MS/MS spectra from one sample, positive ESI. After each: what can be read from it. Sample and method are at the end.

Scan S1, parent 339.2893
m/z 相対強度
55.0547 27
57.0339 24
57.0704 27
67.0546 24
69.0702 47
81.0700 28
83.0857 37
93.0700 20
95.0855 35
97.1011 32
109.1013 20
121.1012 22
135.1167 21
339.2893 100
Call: Ion C21H39O3+, likely [M+H-H2O]+ of C21H40O4; structure open. Class: Glycerolipids. Estimated probability 0.97. RT 6.2 min.
Peak assignments: 55.0547: C4H7+ | 57.0339: C3H5O+ | 57.0704: C4H9+ | 67.0546: C5H7+ | 69.0702: C5H9+ | 81.0700: C6H9+ | 83.0857: C6H11+ | 93.0700: C7H9+ | 95.0855: C7H11+ | 97.1011: C7H13+ | 109.1013: C8H13+ | 121.1012: C9H13+ | 135.1167: C10H15+ | 339.2893: C21H39O3+ precursor

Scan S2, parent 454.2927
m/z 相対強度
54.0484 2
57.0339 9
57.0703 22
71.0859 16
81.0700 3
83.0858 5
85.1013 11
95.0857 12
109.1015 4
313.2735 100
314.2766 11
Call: LPE 16:0, C21H44NO7P, [M+H]+; lysophosphatidylethanolamine by its class-specific fragments. RT 6.1 min.
Peak assignments: 57.0339: C3H5O+ | 57.0703: C4H9+ | 71.0859: C5H11+ | 83.0858: C6H11+ | 85.1013: C6H13+ | 95.0857: C7H11+ | 313.2735: C19H37O3+

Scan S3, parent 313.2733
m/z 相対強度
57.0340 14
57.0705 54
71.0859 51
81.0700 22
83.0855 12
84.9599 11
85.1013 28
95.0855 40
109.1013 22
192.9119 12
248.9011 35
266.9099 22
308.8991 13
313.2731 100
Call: Composition C19H37O3+; not identified further. Class: Glycerolipids. Possibly formed in the source. Estimated probability 1.00. RT 6.1 min.
Peak assignments: 57.0340: C3H5O+ | 57.0705: C4H9+ | 71.0859: C5H11+ | 81.0700: C6H9+ | 83.0855: C6H11+ | 85.1013: C6H13+ | 95.0855: C7H11+ | 109.1013: C8H13+ | 313.2731: C19H37O3+ precursor

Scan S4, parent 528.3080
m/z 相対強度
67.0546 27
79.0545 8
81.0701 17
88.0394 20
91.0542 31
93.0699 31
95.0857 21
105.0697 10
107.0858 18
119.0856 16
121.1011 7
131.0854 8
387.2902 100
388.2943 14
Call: lysophosphatidylethanolamine; LPE 22:5; C27H46NO7P; [M+H]+. RT 6.0 min.
Peak assignments: 67.0546: C5H7+ | 79.0545: C6H7+ | 81.0701: C6H9+ | 88.0394: C3H6NO2+ | 91.0542: C7H7+ | 93.0699: C7H9+ | 95.0857: C7H11+ | 105.0697: C8H9+ | 107.0858: C8H11+ | 119.0856: C9H11+ | 121.1011: C9H13+ | 131.0854: C10H11+ | 387.2902: C25H39O3+

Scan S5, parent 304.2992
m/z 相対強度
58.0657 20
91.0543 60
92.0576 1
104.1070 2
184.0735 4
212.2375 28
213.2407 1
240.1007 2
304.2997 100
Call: [M]+ of C21H38N: Benzododecinium, CCCCCCCCCCCC[N+](C)(C)Cc1ccccc1, or an isomer much like it. Class: Benzene and substituted derivatives. Estimated probability 0.96. RT 6.0 min.
Structure candidates for C21H38N [M]+, most likely first: Benzododecinium, CCCCCCCCCCCC[N+](C)(C)Cc1ccccc1 (0.96) | something else (0.04)
Peak assignments: 58.0657: C3H8N+ | 91.0543: C7H7+ | 212.2375: C14H30N+ (C7H8 lost) | 304.2997: C21H38N+ precursor

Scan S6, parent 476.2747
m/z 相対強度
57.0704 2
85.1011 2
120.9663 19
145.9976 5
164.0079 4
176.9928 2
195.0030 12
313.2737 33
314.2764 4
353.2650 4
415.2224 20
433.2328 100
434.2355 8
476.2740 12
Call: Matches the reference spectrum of LPE 16:0: C21H44NO7P, ion [M+Na]+. Branching and the place of the chain on the backbone are not determined. Class: lysophosphatidylethanolamine. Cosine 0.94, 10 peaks. RT 6.2 min.
Peak assignments: 145.9976: C2H6NNaO3P+ | 164.0079: C2H8NNaO4P+ | 176.9928: C3H7NaO5P+ | 195.0030: C3H9NaO6P+ | 313.2737: C19H37O3+ | 415.2224: C19H37NaO6P+ (C2H7NO lost) | 433.2328: C19H39NaO7P+ (C2H5N lost) | 476.2740: C21H44NNaO7P+ precursor

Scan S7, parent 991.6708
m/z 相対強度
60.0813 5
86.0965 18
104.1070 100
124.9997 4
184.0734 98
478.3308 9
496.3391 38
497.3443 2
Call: Composition C48H101N2O14P2+; not identified further. Class: Glycerophospholipids. Estimated probability 0.98. RT 6.2 min.
Peak assignments: 60.0813: C3H10N+ | 86.0965: C5H12N+ | 104.1070: C5H14NO+ | 124.9997: C2H6O4P+ | 184.0734: C5H15NO4P+ | 496.3391: C24H51NO7P+

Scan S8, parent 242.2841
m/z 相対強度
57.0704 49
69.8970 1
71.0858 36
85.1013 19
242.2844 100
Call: Composition C16H36N+; not identified further. Class: Organonitrogen compounds. Estimated probability 1.00. RT 6.3 min.
Peak assignments: 57.0704: C4H9+ | 71.0858: C5H11+ | 85.1013: C6H13+ | 242.2844: C16H36N+ precursor

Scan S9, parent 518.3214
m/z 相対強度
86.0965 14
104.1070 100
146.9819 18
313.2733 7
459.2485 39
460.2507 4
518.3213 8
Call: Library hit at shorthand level: LPC 16:0 | C24H50NO7P | [M+Na]+. Class: lysophosphatidylcholine. RT 6.3 min.
Peak assignments: 86.0965: C5H12N+ | 104.1070: C5H14NO+ | 146.9819: C2H5NaO4P+ | 313.2733: C19H37O3+ | 459.2485: C21H41NaO7P+ (C3H9N lost) | 518.3213: C24H50NNaO7P+ precursor

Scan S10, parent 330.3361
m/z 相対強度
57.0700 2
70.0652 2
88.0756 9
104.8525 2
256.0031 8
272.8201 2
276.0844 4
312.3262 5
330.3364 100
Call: Composition C20H44NO2+; not identified further. Estimated probability 0.92. RT 6.2 min.
Structure candidates for C20H43NO2 [M+H]+, most likely first: 2-[hexadecyl(2-hydroxyethyl)amino]ethanol, CCCCCCCCCCCCCCCCN(CCO)CCO (0.38) | something else (0.62)
Peak assignments: 57.0700: C4H9+ | 70.0652: C4H8N+ | 88.0756: C4H10NO+ | 312.3262: C20H42NO+ (H2O lost) | 330.3364: C20H44NO2+ precursor

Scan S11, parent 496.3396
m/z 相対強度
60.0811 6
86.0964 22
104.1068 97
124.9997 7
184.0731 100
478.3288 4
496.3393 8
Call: Lipid: LPC 16:0 (C24H50NO7P, [M+H]+). RT 6.2 min.
Peak assignments: 60.0811: C3H10N+ | 86.0964: C5H12N+ | 104.1068: C5H14NO+ | 124.9997: C2H6O4P+ | 184.0731: C5H15NO4P+ | 496.3393: C24H51NO7P+ precursor

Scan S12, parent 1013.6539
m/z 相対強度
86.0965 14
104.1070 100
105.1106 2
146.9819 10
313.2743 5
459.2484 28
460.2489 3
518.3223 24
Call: Composition C48H100N2NaO14P2+; not identified further. Class: Glycerophospholipids. Estimated probability 0.99. RT 6.2 min.
Peak assignments: 86.0965: C5H12N+ | 104.1070: C5H14NO+ | 146.9819: C2H5NaO4P+ | 518.3223: C24H50NNaO7P+

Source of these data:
Species: Mus musculus
Mass spectrometer: Q Exactive
Sample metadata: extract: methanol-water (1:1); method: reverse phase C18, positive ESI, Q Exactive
Data set: ABX 3D Mouse Plates 1-16
Repository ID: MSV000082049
